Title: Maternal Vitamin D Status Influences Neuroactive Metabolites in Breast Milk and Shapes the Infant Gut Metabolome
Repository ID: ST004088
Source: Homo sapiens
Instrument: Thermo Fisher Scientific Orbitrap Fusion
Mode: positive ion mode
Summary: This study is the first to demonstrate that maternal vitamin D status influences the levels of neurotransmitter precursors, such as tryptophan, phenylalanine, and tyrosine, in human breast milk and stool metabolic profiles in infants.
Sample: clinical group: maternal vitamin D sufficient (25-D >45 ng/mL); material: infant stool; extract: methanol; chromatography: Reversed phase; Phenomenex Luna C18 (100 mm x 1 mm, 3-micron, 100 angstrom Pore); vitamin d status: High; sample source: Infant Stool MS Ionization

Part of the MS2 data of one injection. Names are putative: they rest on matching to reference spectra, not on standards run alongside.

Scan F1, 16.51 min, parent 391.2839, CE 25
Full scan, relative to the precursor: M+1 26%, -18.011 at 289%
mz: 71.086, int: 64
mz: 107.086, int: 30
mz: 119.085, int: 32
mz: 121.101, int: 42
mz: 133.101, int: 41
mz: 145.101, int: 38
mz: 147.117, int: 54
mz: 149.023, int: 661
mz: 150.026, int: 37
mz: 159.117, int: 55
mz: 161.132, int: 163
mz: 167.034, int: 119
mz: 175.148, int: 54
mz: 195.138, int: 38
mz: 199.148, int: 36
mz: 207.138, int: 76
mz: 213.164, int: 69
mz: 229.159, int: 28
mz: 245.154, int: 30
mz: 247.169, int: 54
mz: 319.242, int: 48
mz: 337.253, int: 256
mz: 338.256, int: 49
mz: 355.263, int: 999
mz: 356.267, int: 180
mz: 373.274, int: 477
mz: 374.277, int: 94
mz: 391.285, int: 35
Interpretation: The ion is C24H39O4+. Likely class: Steroids and steroid derivatives. (p = 1.00).
Peak formulas, by exact mass: m/z 71.086 C5H11+ | m/z 121.101 C9H13+ | m/z 133.101 C10H13+ | m/z 147.117 C11H15+ | m/z 149.023 C8H5O3+ | m/z 159.117 C12H15+ | m/z 161.132 C12H17+ | m/z 167.034 C8H7O4+ | m/z 175.148 C13H19+ | m/z 207.138 C13H19O2+ | m/z 213.164 C16H21+ | m/z 247.169 C16H23O2+ | m/z 319.242 C24H31+ loss of H8O4 | m/z 337.253 C24H33O+ loss of 3 H2O | m/z 355.263 C24H35O2+ loss of 2 H2O | m/z 373.274 C24H37O3+ loss of H2O | m/z 391.285 precursor

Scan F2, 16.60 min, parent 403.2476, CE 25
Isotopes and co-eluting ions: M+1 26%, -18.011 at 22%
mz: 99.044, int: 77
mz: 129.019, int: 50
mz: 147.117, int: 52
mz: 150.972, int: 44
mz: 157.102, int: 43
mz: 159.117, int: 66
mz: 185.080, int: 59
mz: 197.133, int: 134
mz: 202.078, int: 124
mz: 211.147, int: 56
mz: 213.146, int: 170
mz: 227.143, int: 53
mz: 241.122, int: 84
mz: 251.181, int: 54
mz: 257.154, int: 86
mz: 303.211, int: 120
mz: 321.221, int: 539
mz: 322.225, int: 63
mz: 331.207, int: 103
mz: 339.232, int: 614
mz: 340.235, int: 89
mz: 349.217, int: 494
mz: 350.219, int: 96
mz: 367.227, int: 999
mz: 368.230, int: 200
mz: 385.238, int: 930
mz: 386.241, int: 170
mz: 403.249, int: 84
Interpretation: C24H34O5, [M+H]+: Dehydrocholic acid or an isomer (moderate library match). C12CC(=O)CCC1(C)C1CC(=O)C3(C)C(C(C)CCC(=O)O)CCC3C1C(=O)C2. Class: Lipids and lipid-like molecules > Steroids and steroid derivatives.
Peak formulas, by exact mass: m/z 147.117 C11H15+ | m/z 159.117 C12H15+ | m/z 197.133 C15H17+ | m/z 211.147 C16H19+ | m/z 227.143 C16H19O+ | m/z 241.122 C16H17O2+ | m/z 257.154 C17H21O2+ | m/z 303.211 C23H27+ | m/z 321.221 C23H29O+ loss of CH6O4 | m/z 339.232 C23H31O2+ loss of CH2O2 + H2O | m/z 349.217 C24H29O2+ loss of 3 H2O | m/z 367.227 C24H31O3+ loss of 2 H2O | m/z 385.238 C24H33O4+ loss of H2O | m/z 403.249 precursor

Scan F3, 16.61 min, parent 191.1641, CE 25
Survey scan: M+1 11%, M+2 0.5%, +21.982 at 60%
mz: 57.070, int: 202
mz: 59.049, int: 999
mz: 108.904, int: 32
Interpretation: Ion C10H23O3+, likely [M+H]+ of C10H22O3; structure open. Likely class: Organooxygen compounds. (p = 0.99).
Peak formulas, by exact mass: m/z 57.070 C4H9+ | m/z 59.049 C3H7O+

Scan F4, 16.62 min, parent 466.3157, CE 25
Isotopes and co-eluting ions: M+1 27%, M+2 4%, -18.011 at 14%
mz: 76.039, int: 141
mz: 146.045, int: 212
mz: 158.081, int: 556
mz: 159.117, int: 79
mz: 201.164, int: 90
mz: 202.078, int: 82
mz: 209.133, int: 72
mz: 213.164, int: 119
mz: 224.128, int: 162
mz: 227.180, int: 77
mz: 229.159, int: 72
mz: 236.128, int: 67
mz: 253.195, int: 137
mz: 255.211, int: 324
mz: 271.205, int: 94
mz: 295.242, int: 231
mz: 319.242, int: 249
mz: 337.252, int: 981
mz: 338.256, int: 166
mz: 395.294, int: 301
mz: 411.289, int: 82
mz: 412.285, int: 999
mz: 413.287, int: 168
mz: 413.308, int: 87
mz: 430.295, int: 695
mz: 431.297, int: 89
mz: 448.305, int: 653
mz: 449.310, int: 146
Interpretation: Tentative: glycocholic acid (C26H43NO6, [M+H]+), OC1CC2C(C(O)CC3CC(O)CCC32C)C2CCC(C(C)CCC(=O)NCC(=O)O)C12C, or a close isomer. Compound class: Lipids and lipid-like molecules / Steroids and steroid derivatives.
Peak formulas, by exact mass: m/z 158.081 C7H12NO3+ | m/z 159.117 C12H15+ | m/z 201.164 C15H21+ | m/z 209.133 C16H17+ | m/z 213.164 C16H21+ | m/z 227.180 C17H23+ | m/z 229.159 C16H21O+ | m/z 319.242 C24H31+ | m/z 337.252 C24H33O+ | m/z 412.285 C26H38NO3+ loss of 3 H2O | m/z 430.295 C26H40NO4+ loss of 2 H2O | m/z 448.305 C26H42NO5+ loss of H2O

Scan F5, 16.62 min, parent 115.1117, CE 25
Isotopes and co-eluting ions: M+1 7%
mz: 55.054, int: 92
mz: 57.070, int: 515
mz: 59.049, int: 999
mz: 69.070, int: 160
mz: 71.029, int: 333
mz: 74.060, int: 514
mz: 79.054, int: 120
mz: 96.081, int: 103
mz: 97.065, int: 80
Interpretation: Ion C7H15O+, likely [M+H]+ of C7H14O; structure open. (p = 0.91).
Peak formulas, by exact mass: m/z 55.054 C4H7+ loss of C3H8O | m/z 57.070 C4H9+ loss of C3H6O | m/z 59.049 C3H7O+ loss of C4H8 | m/z 69.070 C5H9+ loss of C2H6O

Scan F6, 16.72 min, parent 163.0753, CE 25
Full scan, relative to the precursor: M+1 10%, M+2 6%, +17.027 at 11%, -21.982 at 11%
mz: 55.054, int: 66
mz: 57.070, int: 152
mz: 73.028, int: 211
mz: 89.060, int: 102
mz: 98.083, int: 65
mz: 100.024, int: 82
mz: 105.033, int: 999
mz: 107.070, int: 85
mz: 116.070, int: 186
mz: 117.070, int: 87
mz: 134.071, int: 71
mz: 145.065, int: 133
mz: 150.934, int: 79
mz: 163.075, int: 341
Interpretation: The ion is C10H11O2+. (p = 1.00).
Peak formulas, by exact mass: m/z 55.054 C4H7+ | m/z 73.028 C3H5O2+ loss of C7H6 | m/z 105.033 C7H5O+ loss of C3H6O | m/z 117.070 C9H9+ loss of CH2O2 | m/z 145.065 C10H9O+ loss of H2O | m/z 163.075 precursor

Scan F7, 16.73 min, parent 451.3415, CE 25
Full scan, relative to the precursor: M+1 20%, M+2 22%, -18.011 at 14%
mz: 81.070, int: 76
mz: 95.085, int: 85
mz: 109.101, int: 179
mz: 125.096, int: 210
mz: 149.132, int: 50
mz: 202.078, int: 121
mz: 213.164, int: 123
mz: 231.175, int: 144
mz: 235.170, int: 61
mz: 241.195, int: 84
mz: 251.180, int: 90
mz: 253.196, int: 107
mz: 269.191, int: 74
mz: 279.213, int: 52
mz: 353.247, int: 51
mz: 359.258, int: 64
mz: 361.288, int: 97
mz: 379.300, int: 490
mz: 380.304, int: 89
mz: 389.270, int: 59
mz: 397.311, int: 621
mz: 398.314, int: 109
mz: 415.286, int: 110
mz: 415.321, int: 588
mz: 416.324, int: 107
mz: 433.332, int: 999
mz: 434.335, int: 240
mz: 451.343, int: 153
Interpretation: The ion is C27H47O5+. Likely class: Steroids and steroid derivatives. (p = 0.99).
Peak formulas, by exact mass: m/z 81.070 C6H9+ | m/z 95.085 C7H11+ | m/z 109.101 C8H13+ | m/z 125.096 C8H13O+ | m/z 149.132 C11H17+ | m/z 213.164 C16H21+ | m/z 231.175 C16H23O+ | m/z 235.170 C15H23O2+ | m/z 241.195 C18H25+ | m/z 353.247 C24H33O2+ loss of C3H14O3 | m/z 361.288 C27H37+ loss of H10O5 | m/z 379.300 C27H39O+ loss of H8O4 | m/z 389.270 C24H37O4+ loss of C3H10O | m/z 397.311 C27H41O2+ loss of 3 H2O | m/z 415.321 C27H43O3+ loss of 2 H2O | m/z 433.332 C27H45O4+ loss of H2O | m/z 451.343 precursor

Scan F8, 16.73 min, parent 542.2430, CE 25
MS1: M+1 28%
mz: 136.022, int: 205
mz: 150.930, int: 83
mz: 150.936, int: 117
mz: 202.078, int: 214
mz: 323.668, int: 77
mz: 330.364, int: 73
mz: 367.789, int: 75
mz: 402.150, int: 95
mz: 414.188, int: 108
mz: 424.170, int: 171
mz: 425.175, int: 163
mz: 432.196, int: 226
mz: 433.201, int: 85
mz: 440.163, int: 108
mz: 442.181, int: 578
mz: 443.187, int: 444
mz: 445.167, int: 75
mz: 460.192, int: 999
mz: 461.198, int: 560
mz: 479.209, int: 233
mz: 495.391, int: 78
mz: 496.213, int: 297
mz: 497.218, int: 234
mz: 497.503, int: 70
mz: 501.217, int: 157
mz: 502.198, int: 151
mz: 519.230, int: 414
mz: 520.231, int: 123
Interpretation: No annotation.

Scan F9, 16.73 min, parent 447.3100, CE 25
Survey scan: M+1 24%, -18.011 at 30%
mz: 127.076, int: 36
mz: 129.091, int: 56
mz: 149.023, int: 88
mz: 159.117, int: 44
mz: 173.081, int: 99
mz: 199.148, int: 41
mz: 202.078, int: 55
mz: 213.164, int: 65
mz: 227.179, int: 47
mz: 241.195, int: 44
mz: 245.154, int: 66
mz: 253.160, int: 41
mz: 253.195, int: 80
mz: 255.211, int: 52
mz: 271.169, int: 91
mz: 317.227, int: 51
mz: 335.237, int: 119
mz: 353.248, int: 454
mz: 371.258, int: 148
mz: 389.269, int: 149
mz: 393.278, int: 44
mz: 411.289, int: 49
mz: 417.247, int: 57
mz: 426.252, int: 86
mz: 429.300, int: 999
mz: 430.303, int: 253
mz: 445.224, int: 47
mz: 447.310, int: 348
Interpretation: The ion is C27H43O5+. Likely class: Steroids and steroid derivatives. (p = 0.95).
Peak formulas, by exact mass: m/z 129.091 C7H13O2+ | m/z 149.023 C8H5O3+ | m/z 159.117 C12H15+ | m/z 173.081 C8H13O4+ | m/z 199.148 C15H19+ | m/z 213.164 C16H21+ | m/z 227.179 C17H23+ | m/z 241.195 C18H25+ | m/z 245.154 C16H21O2+ | m/z 253.195 C19H25+ | m/z 255.211 C19H27+ | m/z 271.169 C18H23O2+ | m/z 317.227 C24H29+ | m/z 335.237 C24H31O+ | m/z 353.248 C24H33O2+ loss of C3H10O3 | m/z 371.258 C24H35O3+ loss of C3H8O2 | m/z 389.269 C24H37O4+ loss of C3H6O | m/z 393.278 C27H37O2+ loss of 3 H2O | m/z 411.289 C27H39O3+ loss of 2 H2O | m/z 429.300 C27H41O4+ loss of H2O | m/z 447.310 precursor

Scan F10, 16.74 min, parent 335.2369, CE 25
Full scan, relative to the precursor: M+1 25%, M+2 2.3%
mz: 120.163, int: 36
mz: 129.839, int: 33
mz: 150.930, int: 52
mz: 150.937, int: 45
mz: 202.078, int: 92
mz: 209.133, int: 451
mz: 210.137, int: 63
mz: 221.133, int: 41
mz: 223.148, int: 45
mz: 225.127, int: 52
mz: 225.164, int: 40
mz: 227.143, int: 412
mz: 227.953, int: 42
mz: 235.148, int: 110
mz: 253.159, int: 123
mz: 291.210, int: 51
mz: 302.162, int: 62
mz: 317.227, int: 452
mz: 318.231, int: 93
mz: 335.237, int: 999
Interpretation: Best ion formula, uncertain: C24H31O+. Possibly formed in the source. (p = 0.70).
Peak formulas, by exact mass: m/z 209.133 C16H17+ | m/z 221.133 C17H17+ | m/z 223.148 C17H19+ | m/z 225.127 C16H17O+ | m/z 225.164 C17H21+ | m/z 227.143 C16H19O+ | m/z 235.148 C18H19+ | m/z 253.159 C18H21O+ loss of C6H10 | m/z 291.210 C22H27+ loss of C2H4O | m/z 317.227 C24H29+ loss of H2O | m/z 335.237 precursor

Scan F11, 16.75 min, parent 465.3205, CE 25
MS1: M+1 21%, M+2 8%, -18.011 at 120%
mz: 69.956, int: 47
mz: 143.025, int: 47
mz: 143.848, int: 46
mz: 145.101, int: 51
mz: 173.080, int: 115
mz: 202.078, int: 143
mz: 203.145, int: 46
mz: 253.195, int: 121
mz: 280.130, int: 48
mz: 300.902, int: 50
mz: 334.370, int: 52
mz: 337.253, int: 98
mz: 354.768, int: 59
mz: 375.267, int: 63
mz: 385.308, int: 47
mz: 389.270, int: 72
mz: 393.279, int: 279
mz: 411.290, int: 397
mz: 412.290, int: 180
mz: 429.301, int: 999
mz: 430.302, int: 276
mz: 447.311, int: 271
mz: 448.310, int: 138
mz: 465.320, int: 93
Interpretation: Best ion formula, uncertain: C27H45O6+. Likely class: Steroids and steroid derivatives. (p = 0.71).
Peak formulas, by exact mass: m/z 145.101 C11H13+ | m/z 173.080 C8H13O4+ | m/z 253.195 C19H25+ | m/z 337.253 C24H33O+ | m/z 375.267 C27H35O+ loss of H10O5 | m/z 389.270 C24H37O4+ loss of C3H8O2 | m/z 393.279 C27H37O2+ loss of H8O4 | m/z 411.290 C27H39O3+ loss of 3 H2O | m/z 429.301 C27H41O4+ loss of 2 H2O | m/z 447.311 C27H43O5+ loss of H2O | m/z 465.320 precursor

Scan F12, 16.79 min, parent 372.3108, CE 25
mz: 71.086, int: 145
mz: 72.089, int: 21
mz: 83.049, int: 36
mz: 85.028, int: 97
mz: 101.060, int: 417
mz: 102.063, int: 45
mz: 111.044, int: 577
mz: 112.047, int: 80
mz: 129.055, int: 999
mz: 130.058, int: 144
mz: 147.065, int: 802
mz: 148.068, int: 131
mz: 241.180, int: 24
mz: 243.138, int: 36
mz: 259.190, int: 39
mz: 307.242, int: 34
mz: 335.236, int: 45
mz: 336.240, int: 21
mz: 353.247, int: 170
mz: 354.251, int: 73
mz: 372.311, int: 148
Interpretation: The ion is C21H42NO4+. (p = 0.99).
Structure candidates for C21H38O4 [M+NH4]+, most likely first: 6-O-cycloheptyl 1-O-octyl hexanedioate, CCCCCCCCOC(=O)CCCCC(=O)OC1CCCCCC1 (0.13) | none of these (0.87)
Peak formulas, by exact mass: m/z 71.086 C5H11+ | m/z 85.028 C4H5O2+ | m/z 101.060 C5H9O2+ | m/z 111.044 C6H7O2+ | m/z 129.055 C6H9O3+ | m/z 147.065 C6H11O4+ | m/z 372.311 precursor

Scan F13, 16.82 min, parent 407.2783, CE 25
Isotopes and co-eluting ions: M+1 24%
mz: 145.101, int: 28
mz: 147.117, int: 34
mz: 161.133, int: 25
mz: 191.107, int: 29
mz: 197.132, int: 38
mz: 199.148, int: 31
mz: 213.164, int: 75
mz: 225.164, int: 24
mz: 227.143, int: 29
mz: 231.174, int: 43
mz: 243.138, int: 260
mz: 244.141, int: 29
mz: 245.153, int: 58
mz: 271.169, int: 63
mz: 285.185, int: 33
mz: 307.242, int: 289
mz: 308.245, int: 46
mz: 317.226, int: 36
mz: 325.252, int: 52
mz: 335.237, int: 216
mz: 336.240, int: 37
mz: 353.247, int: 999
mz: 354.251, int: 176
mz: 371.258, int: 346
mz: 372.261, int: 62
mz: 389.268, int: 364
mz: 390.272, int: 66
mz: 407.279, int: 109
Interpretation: Tentative: 3-alpha-7-beta-12-keto (C24H38O5, [M+H]+), C12CC(=O)C3(C)C(C(C)CCC(=O)O)CCC3C1C(O)CC1CC(O)CCC12C, or a close isomer. (Steroids and steroid derivatives).
Peak formulas, by exact mass: m/z 145.101 C11H13+ | m/z 147.117 C11H15+ | m/z 161.133 C12H17+ | m/z 191.107 C12H15O2+ | m/z 197.132 C15H17+ | m/z 199.148 C15H19+ | m/z 213.164 C16H21+ | m/z 231.174 C16H23O+ | m/z 245.153 C16H21O2+ | m/z 307.242 C23H31+ | m/z 317.226 C24H29+ loss of H10O5 | m/z 325.252 C23H33O+ loss of CH6O4 | m/z 335.237 C24H31O+ loss of H8O4 | m/z 353.247 C24H33O2+ loss of 3 H2O | m/z 371.258 C24H35O3+ loss of 2 H2O | m/z 389.268 C24H37O4+ loss of H2O | m/z 407.279 precursor

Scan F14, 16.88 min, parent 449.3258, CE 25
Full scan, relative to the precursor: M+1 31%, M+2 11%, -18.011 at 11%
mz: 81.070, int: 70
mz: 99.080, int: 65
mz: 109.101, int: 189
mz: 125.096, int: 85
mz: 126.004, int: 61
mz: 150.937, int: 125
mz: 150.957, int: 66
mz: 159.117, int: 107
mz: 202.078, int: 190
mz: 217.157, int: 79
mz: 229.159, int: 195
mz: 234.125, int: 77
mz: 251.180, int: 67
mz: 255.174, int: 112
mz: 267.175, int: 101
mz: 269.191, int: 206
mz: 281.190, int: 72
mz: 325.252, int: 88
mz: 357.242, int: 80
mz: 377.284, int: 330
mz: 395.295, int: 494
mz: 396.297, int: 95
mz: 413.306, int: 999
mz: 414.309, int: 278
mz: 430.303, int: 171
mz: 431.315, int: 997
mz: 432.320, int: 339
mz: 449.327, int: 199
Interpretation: The ion is C27H45O5+. Likely class: Steroids and steroid derivatives. (p = 0.99).
Peak formulas, by exact mass: m/z 81.070 C6H9+ | m/z 99.080 C6H11O+ | m/z 109.101 C8H13+ | m/z 125.096 C8H13O+ | m/z 159.117 C12H15+ | m/z 229.159 C16H21O+ | m/z 377.284 C27H37O+ loss of H8O4 | m/z 395.295 C27H39O2+ loss of 3 H2O | m/z 413.306 C27H41O3+ loss of 2 H2O | m/z 431.315 C27H43O4+ loss of H2O | m/z 449.327 precursor

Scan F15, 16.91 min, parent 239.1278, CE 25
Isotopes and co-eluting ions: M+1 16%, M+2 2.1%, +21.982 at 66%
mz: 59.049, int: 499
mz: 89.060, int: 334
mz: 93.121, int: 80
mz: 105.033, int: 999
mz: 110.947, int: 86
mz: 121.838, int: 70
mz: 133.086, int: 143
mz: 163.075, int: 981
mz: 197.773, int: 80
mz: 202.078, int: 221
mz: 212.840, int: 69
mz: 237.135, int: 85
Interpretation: Ion C13H19O4+, likely [M+H]+ of C13H18O4; structure open. (p = 0.95).
Structure candidates for C13H18O4 [M+H]+, most likely first: 2-[2-(2-methoxyethoxy)ethoxy]-1-phenylethanone, COCCOCCOCC(=O)c1ccccc1 (0.14) | 1-(2-hydroxypropoxy)propan-2-yl benzoate, CC(O)COCC(C)OC(=O)c1ccccc1 (0.09) | none of these (0.77)
Peak formulas, by exact mass: m/z 59.049 C3H7O+ | m/z 89.060 C4H9O2+ | m/z 105.033 C7H5O+ | m/z 133.086 C6H13O3+ | m/z 163.075 C10H11O2+ loss of C3H8O2

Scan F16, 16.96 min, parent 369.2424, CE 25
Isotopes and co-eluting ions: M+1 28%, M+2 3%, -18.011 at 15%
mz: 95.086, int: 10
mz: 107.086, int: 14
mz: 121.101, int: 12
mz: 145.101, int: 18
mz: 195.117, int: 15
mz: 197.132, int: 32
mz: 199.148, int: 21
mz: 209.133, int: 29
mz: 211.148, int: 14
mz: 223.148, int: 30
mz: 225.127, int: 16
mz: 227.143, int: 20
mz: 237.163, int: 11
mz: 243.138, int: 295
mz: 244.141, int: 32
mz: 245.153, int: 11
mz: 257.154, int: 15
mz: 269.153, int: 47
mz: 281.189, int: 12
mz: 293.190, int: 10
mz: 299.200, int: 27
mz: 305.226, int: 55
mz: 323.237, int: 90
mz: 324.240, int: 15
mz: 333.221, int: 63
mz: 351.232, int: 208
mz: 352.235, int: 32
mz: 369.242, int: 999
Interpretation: The ion is C24H33O3+. Likely class: Steroids and steroid derivatives. Possibly formed in the source. (p = 1.00).
Peak formulas, by exact mass: m/z 107.086 C8H11+ | m/z 121.101 C9H13+ | m/z 145.101 C11H13+ | m/z 195.117 C15H15+ | m/z 197.132 C15H17+ | m/z 199.148 C15H19+ | m/z 209.133 C16H17+ | m/z 211.148 C16H19+ | m/z 223.148 C17H19+ | m/z 225.127 C16H17O+ | m/z 227.143 C16H19O+ | m/z 243.138 C16H19O2+ | m/z 257.154 C17H21O2+ | m/z 269.153 C18H21O2+ | m/z 281.189 C20H25O+ loss of C4H8O2 | m/z 299.200 C20H27O2+ loss of C4H6O | m/z 305.226 C23H29+ loss of CH2O2 + H2O | m/z 323.237 C23H31O+ loss of CH2O2 | m/z 333.221 C24H29O+ loss of 2 H2O | m/z 351.232 C24H31O2+ loss of H2O | m/z 369.242 precursor

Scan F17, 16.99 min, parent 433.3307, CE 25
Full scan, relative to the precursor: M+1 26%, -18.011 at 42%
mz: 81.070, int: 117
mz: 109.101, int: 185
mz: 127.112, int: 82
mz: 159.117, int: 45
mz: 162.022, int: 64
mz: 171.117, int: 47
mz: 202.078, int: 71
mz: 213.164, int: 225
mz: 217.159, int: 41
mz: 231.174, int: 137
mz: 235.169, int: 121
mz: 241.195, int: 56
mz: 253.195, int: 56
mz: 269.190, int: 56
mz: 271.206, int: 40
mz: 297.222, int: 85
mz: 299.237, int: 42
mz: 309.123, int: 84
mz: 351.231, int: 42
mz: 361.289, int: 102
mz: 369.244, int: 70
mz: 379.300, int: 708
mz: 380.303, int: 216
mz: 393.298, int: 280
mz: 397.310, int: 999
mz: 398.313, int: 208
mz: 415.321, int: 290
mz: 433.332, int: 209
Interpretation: The ion is C27H45O4+. (p = 1.00).
Peak formulas, by exact mass: m/z 81.070 C6H9+ | m/z 109.101 C8H13+ | m/z 127.112 C8H15O+ | m/z 159.117 C12H15+ | m/z 171.117 C13H15+ | m/z 213.164 C16H21+ | m/z 217.159 C15H21O+ | m/z 231.174 C16H23O+ | m/z 235.169 C15H23O2+ | m/z 241.195 C18H25+ | m/z 271.206 C19H27O+ | m/z 299.237 C21H31O+ | m/z 361.289 C27H37+ loss of H8O4 | m/z 379.300 C27H39O+ loss of 3 H2O | m/z 397.310 C27H41O2+ loss of 2 H2O | m/z 415.321 C27H43O3+ loss of H2O | m/z 433.332 precursor

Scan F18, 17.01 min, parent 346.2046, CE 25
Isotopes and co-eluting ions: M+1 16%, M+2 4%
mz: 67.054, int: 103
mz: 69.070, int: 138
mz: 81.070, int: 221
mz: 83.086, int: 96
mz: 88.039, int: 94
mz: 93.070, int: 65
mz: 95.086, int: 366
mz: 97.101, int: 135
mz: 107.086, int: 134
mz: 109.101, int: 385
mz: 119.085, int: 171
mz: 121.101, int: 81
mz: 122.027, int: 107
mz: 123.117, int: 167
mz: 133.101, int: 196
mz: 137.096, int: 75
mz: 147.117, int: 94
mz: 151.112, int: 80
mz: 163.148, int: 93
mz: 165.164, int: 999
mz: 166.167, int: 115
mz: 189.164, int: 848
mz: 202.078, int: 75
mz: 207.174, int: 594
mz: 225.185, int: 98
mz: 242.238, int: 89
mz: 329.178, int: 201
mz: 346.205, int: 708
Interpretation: The ion is C17H32NO4S+. (p = 0.97).
Peak formulas, by exact mass: m/z 67.054 C5H7+ | m/z 69.070 C5H9+ | m/z 81.070 C6H9+ | m/z 83.086 C6H11+ | m/z 88.039 C3H6NO2+ | m/z 93.070 C7H9+ | m/z 95.086 C7H11+ | m/z 97.101 C7H13+ | m/z 107.086 C8H11+ | m/z 109.101 C8H13+ | m/z 119.085 C9H11+ | m/z 121.101 C9H13+ | m/z 122.027 C3H8NO2S+ | m/z 123.117 C9H15+ | m/z 133.101 C10H13+ | m/z 137.096 C9H13O+ | m/z 147.117 C11H15+ | m/z 151.112 C10H15O+ | m/z 163.148 C12H19+ | m/z 165.164 C12H21+ | m/z 189.164 C14H21+ | m/z 207.174 C14H23O+ | m/z 225.185 C14H25O2+ | m/z 329.178 C17H29O4S+ loss of NH3 | m/z 346.205 precursor

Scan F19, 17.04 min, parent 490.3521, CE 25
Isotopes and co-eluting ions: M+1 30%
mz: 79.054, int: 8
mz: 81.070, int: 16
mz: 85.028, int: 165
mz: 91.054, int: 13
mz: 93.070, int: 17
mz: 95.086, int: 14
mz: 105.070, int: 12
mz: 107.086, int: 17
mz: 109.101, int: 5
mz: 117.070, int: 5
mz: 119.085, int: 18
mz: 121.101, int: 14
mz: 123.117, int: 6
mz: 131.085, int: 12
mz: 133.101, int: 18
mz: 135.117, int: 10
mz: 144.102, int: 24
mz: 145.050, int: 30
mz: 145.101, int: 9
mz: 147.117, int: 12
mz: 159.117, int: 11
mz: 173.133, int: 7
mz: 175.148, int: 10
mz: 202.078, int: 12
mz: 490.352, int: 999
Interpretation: The ion is C29H48NO5+. Likely class: Fatty Acyls. (p = 1.00).
Peak formulas, by exact mass: m/z 79.054 C6H7+ | m/z 81.070 C6H9+ | m/z 85.028 C4H5O2+ | m/z 91.054 C7H7+ | m/z 93.070 C7H9+ | m/z 95.086 C7H11+ | m/z 105.070 C8H9+ | m/z 107.086 C8H11+ | m/z 119.085 C9H11+ | m/z 121.101 C9H13+ | m/z 131.085 C10H11+ | m/z 133.101 C10H13+ | m/z 135.117 C10H15+ | m/z 144.102 C7H14NO2+ | m/z 145.050 C6H9O4+ | m/z 145.101 C11H13+ | m/z 147.117 C11H15+ | m/z 159.117 C12H15+ | m/z 175.148 C13H19+ | m/z 490.352 precursor

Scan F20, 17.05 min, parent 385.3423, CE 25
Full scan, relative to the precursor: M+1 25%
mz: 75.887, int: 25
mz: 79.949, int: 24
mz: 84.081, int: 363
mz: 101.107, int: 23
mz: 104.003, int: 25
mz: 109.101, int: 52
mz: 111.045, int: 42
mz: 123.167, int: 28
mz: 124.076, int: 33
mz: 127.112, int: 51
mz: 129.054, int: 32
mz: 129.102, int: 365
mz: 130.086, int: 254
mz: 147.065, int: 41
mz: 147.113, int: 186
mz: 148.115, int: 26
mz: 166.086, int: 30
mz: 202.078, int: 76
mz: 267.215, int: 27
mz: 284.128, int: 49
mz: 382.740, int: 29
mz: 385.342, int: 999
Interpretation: Level 3: C22H44N2O3 | [M+H]+ | Lys-C16:0 or isomer | CCCCCCCCCCCCCCCC(=O)NC(CCCCN)C(=O)O The spectrum does not separate it from CCCCCCCCCCCCCCCC(=O)NCCCCC(N)C(=O)O. (Carboxylic acids and derivatives).
Peak formulas, by exact mass: m/z 84.081 C5H10N+ | m/z 101.107 C5H13N2+ | m/z 109.101 C8H13+ | m/z 129.102 C6H13N2O+ | m/z 130.086 C6H12NO2+ | m/z 147.113 C6H15N2O2+ | m/z 385.342 precursor

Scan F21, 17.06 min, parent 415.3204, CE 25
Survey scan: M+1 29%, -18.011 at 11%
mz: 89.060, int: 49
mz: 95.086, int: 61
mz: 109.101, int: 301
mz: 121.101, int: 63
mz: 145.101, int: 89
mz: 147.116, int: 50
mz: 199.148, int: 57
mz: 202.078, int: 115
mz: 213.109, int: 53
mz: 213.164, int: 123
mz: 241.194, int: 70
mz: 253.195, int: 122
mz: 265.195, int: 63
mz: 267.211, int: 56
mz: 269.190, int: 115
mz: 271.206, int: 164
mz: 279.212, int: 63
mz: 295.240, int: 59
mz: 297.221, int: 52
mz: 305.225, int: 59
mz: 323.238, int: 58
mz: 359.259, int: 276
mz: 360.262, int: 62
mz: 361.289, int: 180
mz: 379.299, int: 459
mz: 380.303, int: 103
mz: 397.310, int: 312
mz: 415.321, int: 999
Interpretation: The ion is C27H43O3+. Likely class: Steroids and steroid derivatives. (p = 0.99).
Peak formulas, by exact mass: m/z 95.086 C7H11+ | m/z 109.101 C8H13+ | m/z 121.101 C9H13+ | m/z 145.101 C11H13+ | m/z 147.116 C11H15+ | m/z 199.148 C15H19+ | m/z 213.164 C16H21+ | m/z 241.194 C18H25+ | m/z 253.195 C19H25+ | m/z 267.211 C20H27+ | m/z 269.190 C19H25O+ | m/z 271.206 C19H27O+ | m/z 297.221 C21H29O+ | m/z 359.259 C23H35O3+ loss of C4H8 | m/z 361.289 C27H37+ loss of 3 H2O | m/z 379.299 C27H39O+ loss of 2 H2O | m/z 397.310 C27H41O2+ loss of H2O | m/z 415.321 precursor

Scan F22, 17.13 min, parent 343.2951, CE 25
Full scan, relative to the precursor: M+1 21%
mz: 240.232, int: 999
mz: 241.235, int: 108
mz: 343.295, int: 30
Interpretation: The ion is C19H39N2O3+. Likely class: Carboxylic acids and derivatives. (p = 1.00).
Peak formulas, by exact mass: m/z 240.232 C15H30NO+ | m/z 343.295 precursor
